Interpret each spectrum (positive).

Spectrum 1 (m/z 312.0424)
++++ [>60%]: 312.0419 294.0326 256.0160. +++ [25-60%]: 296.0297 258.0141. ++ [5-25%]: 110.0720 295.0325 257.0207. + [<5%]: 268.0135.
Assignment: C12H12Cl2N5O+; most likely C12H11Cl2N5O as [M+H]+. No structure assigned. Observed at 3.5 min.
Assigned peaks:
- 312.0419: precursor
- 294.0326: C12H10Cl2N5+ loss of H2O
- 256.0160: C9H8Cl2N5+ loss of C3H4O
- 110.0720: C5H8N3+

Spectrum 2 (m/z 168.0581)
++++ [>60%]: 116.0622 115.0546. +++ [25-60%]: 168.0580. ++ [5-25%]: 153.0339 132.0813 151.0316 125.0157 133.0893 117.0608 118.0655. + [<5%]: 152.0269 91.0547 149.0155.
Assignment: Ion formula C9H11ClN+; adduct and structure open. May be an in-source fragment. Observed at 3.7 min.
Assigned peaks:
- 168.0580: precursor
- 152.0269: C8H7ClN+ loss of CH4
- 151.0316: C9H8Cl+ loss of NH3
- 132.0813: C9H10N+ loss of HCl
- 125.0157: C7H6Cl+ loss of C2H5N
- 91.0547: C7H7+ loss of C2H4ClN

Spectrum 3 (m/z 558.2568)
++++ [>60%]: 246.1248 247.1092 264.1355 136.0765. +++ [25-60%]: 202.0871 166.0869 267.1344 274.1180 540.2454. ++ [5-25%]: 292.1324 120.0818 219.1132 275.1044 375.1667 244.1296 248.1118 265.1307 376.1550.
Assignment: C27H36N5O8+; most likely C27H35N5O8 as [M+H]+. No structure assigned. Observed at 3.2 min.
Assigned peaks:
- 540.2454: C27H34N5O7+ loss of H2O
- 375.1667: C18H23N4O5+ loss of C9H13NO3
- 275.1044: C14H15N2O4+
- 267.1344: C13H19N2O4+
- 264.1355: C13H18N3O3+
- 247.1092: C13H15N2O3+
- 246.1248: C13H16N3O2+
- 244.1296: C10H18N3O4+
- 219.1132: C12H15N2O2+
- 202.0871: C12H12NO2+
- 166.0869: C9H12NO2+
- 136.0765: C8H10NO+
- 120.0818: C8H10N+
Structure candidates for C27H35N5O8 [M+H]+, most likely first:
- 0.21 CC(O)C(NC(=O)C(Cc1ccc(O)cc1)NC(=O)C(N)CCC(N)=O)C(=O)NC(Cc1ccccc1)C(=O)O (in silico)
- 0.79 something else

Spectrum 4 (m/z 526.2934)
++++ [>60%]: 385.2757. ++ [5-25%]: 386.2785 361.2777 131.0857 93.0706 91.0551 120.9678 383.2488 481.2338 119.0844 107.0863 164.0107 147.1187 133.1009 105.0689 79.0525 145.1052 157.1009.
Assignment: Fragments are those of a lysophosphatidylethanolamine. Mass fits LPE 22:6, C27H44NO7P, as [M+H]+. Observed at 6.3 min.
Assigned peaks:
- 481.2338: C25H38O7P+ loss of C2H7N
- 385.2757: C25H37O3+ loss of C2H8NO4P
- 164.0107: C4H7NO4P+
- 157.1009: C12H13+
- 147.1187: C11H15+
- 133.1009: C10H13+
- 131.0857: C10H11+
- 120.9678: C2H2O4P+
- 107.0863: C8H11+
- 105.0689: C8H9+
- 93.0706: C7H9+
- 91.0551: C7H7+

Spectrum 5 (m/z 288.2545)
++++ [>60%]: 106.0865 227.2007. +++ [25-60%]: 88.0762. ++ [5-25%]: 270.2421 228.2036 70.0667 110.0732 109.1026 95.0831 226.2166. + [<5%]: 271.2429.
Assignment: C16H33NO3, seen as [M+H]+. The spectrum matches Lauryl diethanolamide, CCCCCCCCCCCC(=O)N(CCO)CCO (MSI level 2). Branching and double-bond position are not determined by this spectrum. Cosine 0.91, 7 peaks. Observed at 5.9 min.
Assigned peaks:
- 270.2421: C16H32NO2+ loss of H2O
- 227.2007: C14H27O2+ loss of C2H7NO
- 109.1026: C8H13+ loss of C8H21NO3
- 106.0865: C4H12NO2+ loss of C12H22O
- 88.0762: C4H10NO+
- 70.0667: C4H8N+

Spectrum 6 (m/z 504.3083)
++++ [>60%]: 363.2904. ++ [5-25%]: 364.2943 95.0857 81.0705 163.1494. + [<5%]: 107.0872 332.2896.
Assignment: LPE 20:3, C25H46NO7P, [M+H]+; lysophosphatidylethanolamine by its class-specific fragments. The chain is known only by its carbons and double bonds. Observed at 6.4 min.
Assigned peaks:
- 363.2904: C23H39O3+ loss of C2H8NO4P
- 163.1494: C12H19+
- 107.0872: C8H11+
- 95.0857: C7H11+
- 81.0705: C6H9+

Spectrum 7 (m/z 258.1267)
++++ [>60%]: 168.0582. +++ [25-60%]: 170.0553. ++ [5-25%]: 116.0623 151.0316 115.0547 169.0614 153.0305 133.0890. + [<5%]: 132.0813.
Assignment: C13H21ClNO2+; most likely C13H20ClNO2 as [M+H]+. No structure assigned. Class: Benzene and substituted derivatives. Observed at 3.4 min.
Assigned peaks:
- 168.0582: C9H11ClN+ loss of C4H10O2
- 132.0813: C9H10N+ loss of C4H11ClO2
- 115.0547: C9H7+ loss of C4H14ClNO2
Structure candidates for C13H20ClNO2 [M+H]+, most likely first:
- 0.39 CC(NC(C)(C)CO)C(O)c1cccc(Cl)c1
- 0.61 something else

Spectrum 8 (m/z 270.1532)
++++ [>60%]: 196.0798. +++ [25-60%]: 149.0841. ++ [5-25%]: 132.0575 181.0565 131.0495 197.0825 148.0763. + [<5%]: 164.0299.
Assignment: C14H24NO2S+; most likely C14H23NO2S as [M+H]+. No structure assigned. Observed at 3.3 min.
Assigned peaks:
- 196.0798: C10H14NOS+ loss of C4H10O
- 148.0763: C9H10NO+ loss of C5H14OS
- 131.0495: C9H7O+ loss of C5H17NOS

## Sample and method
Source: Homo sapiens
Mass spectrometer: maXis
Method: Vials
Time: time point 9
Material: saliva
Treatment: after tooth brushing
Extract: methanol
Dataset: SEED - Saliva Metabolomics
MassIVE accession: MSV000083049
